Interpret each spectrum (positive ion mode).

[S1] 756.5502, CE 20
(184.0741,100) C5H15NO4P+
(185.0804,4)
PC 34:3, C42H78NO8P, [M+H]+; phosphatidylcholine by its class-specific fragments. Retention time: 3.9 min.

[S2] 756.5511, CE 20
(184.0742,100) C5H15NO4P+
(756.5490,23) C42H79NO8P+ precursor
Fragments are those of a phosphatidylcholine. Mass fits PC 34:3, C42H78NO8P, as [M+H]+. Sum composition; the individual chains are not resolved. Retention time: 4.1 min.

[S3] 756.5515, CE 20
(184.0747,100) C12H10NO+
(756.5516,25) C42H79NO8P+ precursor
(185.0787,6)
Likely formula C42H78NO8P ([M+H]+, ion C42H79NO8P+). Class: Glycerophospholipids. Retention time: 4.0 min.

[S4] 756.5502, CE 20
(184.0757,100) C12H10NO+
(756.5518,23) C42H79NO8P+ precursor
(185.0777,5)
Likely formula C42H78NO8P ([M+H]+, ion C42H79NO8P+). Retention time: 4.0 min.

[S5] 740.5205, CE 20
(599.5005,100) C39H67O4+
(600.5043,42)
(601.5120,8)
(109.1014,4) C8H13+
PE 36:4, C41H74NO8P, [M+H]+; phosphatidylethanolamine by its class-specific fragments. Retention time: 4.1 min.

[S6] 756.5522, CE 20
(184.0755,100) C12H10NO+
(756.5583,21) C42H79NO8P+ precursor
Likely formula C42H78NO8P ([M+H]+, ion C42H79NO8P+). Class: Glycerophospholipids. Retention time: 4.1 min.

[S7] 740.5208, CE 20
(599.5018,100) C39H67O4+
(600.5041,52)
(601.5060,9)
(306.2836,5)
Lipid: PE 36:4 (C41H74NO8P, [M+H]+). Retention time: 4.1 min.

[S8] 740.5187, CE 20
(599.5027,100) C39H67O4+
(599.5245,34)
(600.4954,33)
(600.5176,23)
(306.2881,11)
(123.1237,7)
(263.2458,6)
(601.5204,5)
(184.0741,5)
(135.1138,4)
(107.0879,4)
(239.9955,4)
phosphatidylethanolamine; PE 36:4; C41H74NO8P; [M+H]+. Retention time: 4.2 min.

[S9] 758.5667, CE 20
(184.0753,100) C12H10NO+
(758.5682,18) C42H81NO8P+ precursor
(185.0795,6)
Likely formula C42H80NO8P ([M+H]+, ion C42H81NO8P+). Class: Glycerophospholipids. Retention time: 4.2 min.

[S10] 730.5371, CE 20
(601.5184,100) C39H69O4+
(602.5237,41)
(603.5220,8)
(601.4637,7)
(184.0758,5) C12H10NO+
(265.2599,4)
(245.2246,4)
Ion formula C40H77NO8P+; adduct and structure open. Class: Glycerophospholipids. Retention time: 4.2 min.
Chance of each structure for C40H73O8P [M+NH4]+: CCCCCC=CCC=CCCCCCCCC(=O)OC(COC(=O)CCCCCCCC=CCCCCCCCC)COP(=O)(O)OC (0.30) | not listed (0.70)

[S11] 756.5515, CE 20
(184.0740,100) C5H15NO4P+
(756.5494,17) C42H79NO8P+ precursor
[M+H]+ of PC 34:3, C42H78NO8P (rule-based lipid annotation). Retention time: 4.0 min.

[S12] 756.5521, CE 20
(184.0750,100) C12H10NO+
(756.5547,19) C42H79NO8P+ precursor
(185.0783,6)
Likely formula C42H78NO8P ([M+H]+, ion C42H79NO8P+). Retention time: 4.0 min.

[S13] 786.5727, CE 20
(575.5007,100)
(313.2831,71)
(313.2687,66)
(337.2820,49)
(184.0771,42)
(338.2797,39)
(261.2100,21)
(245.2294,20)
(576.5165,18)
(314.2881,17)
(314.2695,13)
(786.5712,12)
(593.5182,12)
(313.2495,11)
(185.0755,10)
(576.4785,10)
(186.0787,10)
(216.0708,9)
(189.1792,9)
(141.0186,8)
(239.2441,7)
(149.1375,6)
Not annotated. Retention time: 4.2 min.

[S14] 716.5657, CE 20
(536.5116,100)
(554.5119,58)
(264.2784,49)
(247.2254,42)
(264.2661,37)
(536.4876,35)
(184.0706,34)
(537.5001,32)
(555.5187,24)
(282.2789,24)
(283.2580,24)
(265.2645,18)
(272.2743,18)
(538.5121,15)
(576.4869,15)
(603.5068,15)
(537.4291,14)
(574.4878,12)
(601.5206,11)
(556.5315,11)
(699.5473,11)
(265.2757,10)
Not annotated. Retention time: 4.1 min.

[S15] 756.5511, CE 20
(184.0750,100) C12H10NO+
(756.5544,18) C42H79NO8P+ precursor
(185.0761,7)
(742.5770,7)
PC 34:3, C42H78NO8P, [M+H]+; phosphatidylcholine by its class-specific fragments. Retention time: 4.1 min.

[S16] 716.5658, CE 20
(536.5053,100) C34H66NO3+
(554.5129,55) C34H68NO4+
(555.5156,21)
(537.5012,18) C38H65O+
(282.2815,16)
(537.5228,13) C35H69O3+
(264.2732,10)
(518.4945,7) C34H64NO2+
(264.2458,6)
(135.1169,4) C10H15+
(265.2726,4)
Likely formula C40H77NO9 ([M+H]+, ion C40H78NO9+). Class: Sphingolipids. Retention time: 4.0 min.

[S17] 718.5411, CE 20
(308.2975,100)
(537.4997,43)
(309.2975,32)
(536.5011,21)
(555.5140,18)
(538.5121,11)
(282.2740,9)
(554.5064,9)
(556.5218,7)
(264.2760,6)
No confident match or formula. Retention time: 4.0 min.

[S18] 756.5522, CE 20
(184.0751,100) C12H10NO+
(756.5463,20) C42H79NO8P+ precursor
(185.0779,6)
Likely formula C42H78NO8P ([M+H]+, ion C42H79NO8P+). Class: Glycerophospholipids. Retention time: 4.0 min.

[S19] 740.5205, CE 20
(599.5021,100) C39H67O4+
(600.5064,52)
(601.5083,13)
[M+H]+ of PE 36:4, C41H74NO8P (rule-based lipid annotation). Retention time: 4.2 min.

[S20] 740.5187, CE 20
(599.5089,100)
(600.5023,71)
(263.2361,27) C18H31O+
(109.0992,10)
(601.4955,6) C35H70O5P+
(239.2334,6)
(163.1511,5)
(123.0802,4) C8H11O+
phosphatidylethanolamine; PE 36:4; C41H74NO8P; [M+H]+. Retention time: 4.2 min.

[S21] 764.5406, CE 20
(575.5057,100) C37H67O4+
(576.5026,45)
(577.5072,6)
[M+NH4]+ of PG 34:2, C40H75O10P (rule-based lipid annotation). Retention time: 4.0 min.

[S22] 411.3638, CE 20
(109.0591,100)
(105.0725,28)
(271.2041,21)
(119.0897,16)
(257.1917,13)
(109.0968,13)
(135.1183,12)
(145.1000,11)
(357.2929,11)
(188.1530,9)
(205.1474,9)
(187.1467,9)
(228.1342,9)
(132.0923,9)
Not annotated. Retention time: 4.2 min.

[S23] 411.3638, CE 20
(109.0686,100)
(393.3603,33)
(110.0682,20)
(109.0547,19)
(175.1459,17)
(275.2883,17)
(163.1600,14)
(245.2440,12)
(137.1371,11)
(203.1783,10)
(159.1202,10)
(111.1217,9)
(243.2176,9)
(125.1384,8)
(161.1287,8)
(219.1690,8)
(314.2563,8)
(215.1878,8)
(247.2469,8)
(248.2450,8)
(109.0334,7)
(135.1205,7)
Not annotated. Retention time: 4.1 min.

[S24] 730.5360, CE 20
(601.5184,100) C39H69O4+
(602.5223,44)
(603.5255,7)
Ion formula C40H77NO8P+; adduct and structure open. Class: Glycerophospholipids. Retention time: 4.2 min.

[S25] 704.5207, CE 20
(575.5027,100) C37H67O4+
(576.5078,45)
(169.0266,7) C4H10O5P+
(577.5024,6)
(109.1043,5)
(107.0875,4)
Ion formula C38H75NO8P+; adduct and structure open. Class: Glycerophospholipids. Retention time: 4.2 min.

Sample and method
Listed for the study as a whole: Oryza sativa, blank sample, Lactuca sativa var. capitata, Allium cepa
Mass spectrometer: Waters Xevo G2 Q-Tof
This injection: tissue: Endosperm; organism: Triticum aestivum; cultivar: Norin 61
Title: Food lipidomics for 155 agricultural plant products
